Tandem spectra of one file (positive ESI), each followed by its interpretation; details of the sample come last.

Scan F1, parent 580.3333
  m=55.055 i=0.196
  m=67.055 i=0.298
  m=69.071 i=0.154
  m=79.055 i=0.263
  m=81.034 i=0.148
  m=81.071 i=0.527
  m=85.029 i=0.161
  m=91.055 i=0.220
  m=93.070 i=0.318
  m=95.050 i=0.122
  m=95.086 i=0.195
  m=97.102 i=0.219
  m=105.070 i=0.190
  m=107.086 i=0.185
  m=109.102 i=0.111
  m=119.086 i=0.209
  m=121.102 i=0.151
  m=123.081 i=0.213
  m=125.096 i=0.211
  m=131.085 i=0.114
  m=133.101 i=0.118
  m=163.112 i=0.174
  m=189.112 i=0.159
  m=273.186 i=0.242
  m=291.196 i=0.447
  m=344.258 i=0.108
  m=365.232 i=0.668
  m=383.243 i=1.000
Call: Likely formula C27H46O12 ([M+NH4]+, ion C27H50NO12+). (p = 0.98). CE 27.5.
Peak formulas, by exact mass: 55.055 C4H7+; 67.055 C5H7+; 69.071 C5H9+; 79.055 C6H7+; 81.034 C5H5O+; 81.071 C6H9+; 85.029 C4H5O2+; 91.055 C7H7+; 93.070 C7H9+; 95.050 C6H7O+; 95.086 C7H11+; 97.102 C7H13+; 105.070 C8H9+; 107.086 C8H11+; 109.102 C8H13+; 119.086 C9H11+; 121.102 C9H13+; 123.081 C8H11O+; 125.096 C8H13O+; 131.085 C10H11+; 133.101 C10H13+; 163.112 C11H15O+; 189.112 C9H17O4+; 273.186 C18H25O2+; 291.196 C18H27O3+; 383.243 C21H35O6+

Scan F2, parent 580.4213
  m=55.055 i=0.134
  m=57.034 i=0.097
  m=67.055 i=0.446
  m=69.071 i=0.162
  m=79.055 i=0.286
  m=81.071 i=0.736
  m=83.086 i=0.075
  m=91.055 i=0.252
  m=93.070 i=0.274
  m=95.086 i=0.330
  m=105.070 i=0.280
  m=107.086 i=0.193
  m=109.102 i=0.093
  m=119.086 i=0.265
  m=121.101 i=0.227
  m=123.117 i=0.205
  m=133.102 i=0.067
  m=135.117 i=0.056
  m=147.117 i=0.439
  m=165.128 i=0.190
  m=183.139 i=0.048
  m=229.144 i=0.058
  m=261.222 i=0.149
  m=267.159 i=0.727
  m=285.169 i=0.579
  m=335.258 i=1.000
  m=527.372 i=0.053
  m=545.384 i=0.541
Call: Likely formula C33H54O7 ([M+NH4]+, ion C33H58NO7+). (p = 0.99). CE 27.5.
Peak formulas, by exact mass: 55.055 C4H7+; 57.034 C3H5O+; 67.055 C5H7+; 69.071 C5H9+; 79.055 C6H7+; 81.071 C6H9+; 83.086 C6H11+; 91.055 C7H7+; 93.070 C7H9+; 95.086 C7H11+; 105.070 C8H9+; 107.086 C8H11+; 109.102 C8H13+; 119.086 C9H11+; 121.101 C9H13+; 123.117 C9H15+; 133.102 C10H13+; 135.117 C10H15+; 147.117 C11H15+; 165.128 C11H17O+; 183.139 C11H19O2+; 229.144 C12H21O4+; 261.222 C18H29O+; 267.159 C15H23O4+; 285.169 C15H25O5+; 335.258 C21H35O3+; 527.372 C33H51O5+; 545.384 C33H53O6+

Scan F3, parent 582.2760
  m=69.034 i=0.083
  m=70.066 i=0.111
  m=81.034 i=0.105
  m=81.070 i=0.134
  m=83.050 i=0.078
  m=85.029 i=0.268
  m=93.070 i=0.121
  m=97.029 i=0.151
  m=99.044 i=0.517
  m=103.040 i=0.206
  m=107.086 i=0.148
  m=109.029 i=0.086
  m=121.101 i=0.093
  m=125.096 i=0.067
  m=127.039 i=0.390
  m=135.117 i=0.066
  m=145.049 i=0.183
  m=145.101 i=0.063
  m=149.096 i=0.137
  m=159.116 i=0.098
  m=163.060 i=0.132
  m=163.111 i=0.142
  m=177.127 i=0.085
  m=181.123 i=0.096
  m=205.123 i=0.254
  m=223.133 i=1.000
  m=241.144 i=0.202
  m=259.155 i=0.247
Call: Likely formula C25H40O14 ([M+NH4]+, ion C25H44NO14+). (p = 0.99). CE 27.5.
Peak formulas, by exact mass: 69.034 C4H5O+; 81.034 C5H5O+; 81.070 C6H9+; 83.050 C5H7O+; 85.029 C4H5O2+; 93.070 C7H9+; 97.029 C5H5O2+; 99.044 C5H7O2+; 103.040 C4H7O3+; 107.086 C8H11+; 109.029 C6H5O2+; 121.101 C9H13+; 125.096 C8H13O+; 127.039 C6H7O3+; 135.117 C10H15+; 145.049 C6H9O4+; 145.101 C11H13+; 149.096 C10H13O+; 159.116 C12H15+; 163.060 C6H11O5+; 163.111 C11H15O+; 177.127 C12H17O+; 181.123 C11H17O2+; 205.123 C13H17O2+; 223.133 C13H19O3+; 241.144 C13H21O4+; 259.155 C13H23O5+

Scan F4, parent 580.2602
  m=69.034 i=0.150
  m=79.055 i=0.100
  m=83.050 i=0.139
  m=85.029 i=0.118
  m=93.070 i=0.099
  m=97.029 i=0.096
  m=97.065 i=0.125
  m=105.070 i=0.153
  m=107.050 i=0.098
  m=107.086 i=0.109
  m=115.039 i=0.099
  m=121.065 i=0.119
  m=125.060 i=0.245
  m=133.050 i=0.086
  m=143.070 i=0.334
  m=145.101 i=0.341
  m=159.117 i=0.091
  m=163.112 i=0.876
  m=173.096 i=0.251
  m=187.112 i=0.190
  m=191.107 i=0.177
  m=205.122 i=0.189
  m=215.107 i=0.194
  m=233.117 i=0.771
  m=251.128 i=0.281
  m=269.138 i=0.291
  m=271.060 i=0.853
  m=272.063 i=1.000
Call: Likely formula C25H38O14 ([M+NH4]+, ion C25H42NO14+). (p = 0.97). CE 27.5.
Peak formulas, by exact mass: 69.034 C4H5O+; 79.055 C6H7+; 83.050 C5H7O+; 85.029 C4H5O2+; 93.070 C7H9+; 97.029 C5H5O2+; 97.065 C6H9O+; 105.070 C8H9+; 107.050 C7H7O+; 107.086 C8H11+; 115.039 C5H7O3+; 121.065 C8H9O+; 125.060 C7H9O2+; 133.050 C5H9O4+; 143.070 C7H11O3+; 145.101 C11H13+; 159.117 C12H15+; 163.112 C11H15O+; 173.096 C12H13O+; 187.112 C13H15O+; 191.107 C12H15O2+; 205.122 C13H17O2+; 215.107 C14H15O2+; 233.117 C14H17O3+; 251.128 C14H19O4+; 269.138 C14H21O5+; 271.060 C15H11O5+

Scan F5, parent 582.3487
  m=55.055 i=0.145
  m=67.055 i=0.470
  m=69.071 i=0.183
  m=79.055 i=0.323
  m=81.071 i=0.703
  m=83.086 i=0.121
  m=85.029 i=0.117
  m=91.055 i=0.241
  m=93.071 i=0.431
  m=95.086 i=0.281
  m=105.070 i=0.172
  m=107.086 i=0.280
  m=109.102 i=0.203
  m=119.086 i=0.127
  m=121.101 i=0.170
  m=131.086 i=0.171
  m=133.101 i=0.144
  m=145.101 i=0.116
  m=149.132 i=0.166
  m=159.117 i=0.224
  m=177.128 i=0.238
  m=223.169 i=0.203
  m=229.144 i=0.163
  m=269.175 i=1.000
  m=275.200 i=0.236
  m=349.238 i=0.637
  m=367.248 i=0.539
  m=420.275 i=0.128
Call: Likely formula C27H48O12 ([M+NH4]+, ion C27H52NO12+). (p = 0.94). CE 27.5.
Peak formulas, by exact mass: 55.055 C4H7+; 67.055 C5H7+; 69.071 C5H9+; 79.055 C6H7+; 81.071 C6H9+; 83.086 C6H11+; 85.029 C4H5O2+; 91.055 C7H7+; 93.071 C7H9+; 95.086 C7H11+; 105.070 C8H9+; 107.086 C8H11+; 109.102 C8H13+; 119.086 C9H11+; 121.101 C9H13+; 131.086 C10H11+; 133.101 C10H13+; 145.101 C11H13+; 149.132 C11H17+; 159.117 C12H15+; 177.128 C12H17O+; 223.169 C14H23O2+; 229.144 C12H21O4+; 269.175 C15H25O4+; 275.200 C18H27O2+; 420.275 C24H38NO5+

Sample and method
Study organism: Pinellia ternata
Mass spectrometer: Q Exactive
Title: Reference metabolome of Pinellia ternata, several tissues, redundant spectra removed
